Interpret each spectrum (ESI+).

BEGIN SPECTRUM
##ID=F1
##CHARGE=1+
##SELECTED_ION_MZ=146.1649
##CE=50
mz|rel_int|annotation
58.0650|9|C3H8N+ (C4H12N2 lost)
72.0807|100|C4H10N+ (*CCCCN)
75.0916|5|C3H11N2+ (C4H9N lost)
84.0806|7|
112.1119|19|
129.1385|10|C7H17N2+ (NH3 lost)
146.1651|13|precursor
END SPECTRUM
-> C7H19N3, seen as [M+H]+. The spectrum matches spermidine, C(CCN)NCCCCN (MSI level 2). Class: Organonitrogen compounds. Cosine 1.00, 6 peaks. Observed at 12.2 min.

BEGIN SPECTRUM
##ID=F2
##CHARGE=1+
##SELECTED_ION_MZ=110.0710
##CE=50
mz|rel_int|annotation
56.0495|8|C3H6N+ (C2H2N2 lost)
81.0446|3|C4H5N2+ (CH3N lost)
82.0526|2|
83.0602|39|C4H7N2+ (HCN lost)
93.0446|25|C5H5N2+ (NH3 lost)
110.0711|100|precursor
END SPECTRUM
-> Composition C5H8N3+; not identified further. Possibly formed in the source. Observed at 12.2 min.

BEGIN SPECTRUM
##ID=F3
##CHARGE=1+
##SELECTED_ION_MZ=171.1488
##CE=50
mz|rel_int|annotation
46.0651|82|C2H8N+
72.0444|100|C3H6NO+ (C6H13N lost)
83.0855|34|C6H11+ (*C1CCCCC1)
89.0710|56|C3H9N2O+ (C6H10 lost)
171.1494|52|precursor
END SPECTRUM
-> 3-Cyclohexyl-1,1-dimethylurea, CN(C)C(=O)NC1CCCCC1; C9H18N2O, [M+H]+. No standard was run. Class: Organic carbonic acids and derivatives. Observed at 12.2 min.
Candidates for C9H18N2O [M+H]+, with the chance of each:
  3-Cyclohexyl-1,1-dimethylurea, CN(C)C(=O)NC1CCCCC1: 0.92
  not listed: 0.08

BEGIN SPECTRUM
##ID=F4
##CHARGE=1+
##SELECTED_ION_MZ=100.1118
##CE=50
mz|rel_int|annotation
55.0541|19|C4H7+ (C2H7N lost)
83.0855|15|C6H11+ (NH3 lost)
100.1119|100|precursor
END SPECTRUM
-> Composition C6H14N+; not identified further. Observed at 12.2 min.

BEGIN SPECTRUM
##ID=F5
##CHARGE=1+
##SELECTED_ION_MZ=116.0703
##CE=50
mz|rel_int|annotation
61.9754|5|
70.0651|100|C4H8N+ pyrrolinium (proline/pyrrolidine immonium)
72.0809|21|C4H10N+ (CO2 lost)
81.9972|6|
85.8942|5|
98.0964|10|
116.0706|39|precursor
END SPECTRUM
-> Proline, O=C(O)C1CCCN1; C5H9NO2, [M+H]+. No standard was run. Class: Carboxylic acids and derivatives. Observed at 12.2 min.
Candidates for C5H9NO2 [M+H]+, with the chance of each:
  Proline, O=C(O)C1CCCN1: 0.95
  not listed: 0.05

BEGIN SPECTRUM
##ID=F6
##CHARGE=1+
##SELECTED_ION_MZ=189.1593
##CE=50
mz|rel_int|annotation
52.0609|12|
60.0808|31|C3H10N+
84.0806|100|C5H10N+
85.0839|54|
86.0873|17|
88.0394|12|C3H6NO2+
132.0914|25|
END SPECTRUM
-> Composition C9H21N2O2+; not identified further. Class: Carboxylic acids and derivatives. Observed at 12.2 min.

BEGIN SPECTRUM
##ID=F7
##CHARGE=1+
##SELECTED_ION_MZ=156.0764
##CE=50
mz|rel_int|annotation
82.0524|3|
83.0602|11|C4H7N2+ (*Cc1cnc[nH]1)
93.0446|7|C5H5N2+ (CH5NO2 lost)
95.0602|8|C5H7N2+ (CH3NO2 lost)
110.0712|100|C5H8N3+ histidine immonium
156.0766|17|precursor
END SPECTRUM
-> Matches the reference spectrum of histidine. Formula C6H9N3O2, ion [M+H]+, structure NC(Cc1cnc[nH]1)C(=O)O. Class: Organic acids and derivatives / Carboxylic acids and derivatives. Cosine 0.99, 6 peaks. Observed at 12.2 min.

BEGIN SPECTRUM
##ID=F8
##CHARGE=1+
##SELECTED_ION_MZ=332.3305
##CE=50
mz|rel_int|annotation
58.0651|35|C3H8N+
91.0541|100|C7H7+
240.2684|24|C16H34N+ (C7H8 lost)
332.3310|64|precursor
END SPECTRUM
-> Composition C23H42N+; not identified further. Class: Benzene and substituted derivatives. Observed at 12.2 min.

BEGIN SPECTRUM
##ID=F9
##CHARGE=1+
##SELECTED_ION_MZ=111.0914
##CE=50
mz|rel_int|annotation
42.0338|1|C2H4N+ (C4H7N lost)
70.0650|18|C4H8N+ (C2H3N lost)
82.0524|2|
83.0602|2|C4H7N2+ (C2H4 lost)
84.0635|1|
106.0640|1|
111.0915|100|precursor
END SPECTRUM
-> Composition C6H11N2+; not identified further. Observed at 12.2 min.

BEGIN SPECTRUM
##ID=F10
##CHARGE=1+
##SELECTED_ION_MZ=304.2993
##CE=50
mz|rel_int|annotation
55.8982|3|
57.0725|3|
58.0651|39|C3H8N+
91.0541|100|C7H7+
155.9324|3|
212.2373|24|C14H30N+ (C7H8 lost)
304.2995|62|precursor
END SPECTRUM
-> [M]+ of C21H38N: Benzododecinium, CCCCCCCCCCCC[N+](C)(C)Cc1ccccc1, or an isomer much like it. Class: Benzene and substituted derivatives. Observed at 12.2 min.
Candidates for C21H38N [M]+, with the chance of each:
  Benzododecinium, CCCCCCCCCCCC[N+](C)(C)Cc1ccccc1: 0.97
  not listed: 0.03

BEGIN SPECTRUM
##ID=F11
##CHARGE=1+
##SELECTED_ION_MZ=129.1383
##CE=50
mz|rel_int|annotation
58.0652|35|C3H8N+ (C4H9N lost)
72.0808|21|C4H10N+ (C3H7N lost)
79.9389|15|
83.0603|30|
84.0808|77|C5H10N+ (C2H7N lost)
112.0998|53|
112.1118|100|C7H14N+ (NH3 lost)
129.1388|76|precursor
END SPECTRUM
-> Composition C7H17N2+; not identified further. Possibly formed in the source. Observed at 12.2 min.

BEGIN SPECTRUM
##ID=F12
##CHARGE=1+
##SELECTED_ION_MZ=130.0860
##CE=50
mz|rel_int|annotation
41.0385|4|C3H5+ (C3H7NO2 lost)
57.0698|28|C4H9+ (C2H3NO2 lost)
74.0963|22|C4H12N+ (C2O2 lost)
84.0444|3|
84.0807|100|C5H10N+ (CH2O2 lost)
130.0861|33|precursor
END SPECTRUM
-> Composition C6H12NO2+; not identified further. Class: Carboxylic acids and derivatives. Possibly formed in the source. Observed at 12.2 min.

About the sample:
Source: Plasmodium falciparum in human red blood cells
Acquired on: Thermo Orbitrap Exploris 240
Time: 12 h
Health: infected
Strain: PfD7-GFP
Treatment: vehicle (DMSO)
Material: red blood cells
Run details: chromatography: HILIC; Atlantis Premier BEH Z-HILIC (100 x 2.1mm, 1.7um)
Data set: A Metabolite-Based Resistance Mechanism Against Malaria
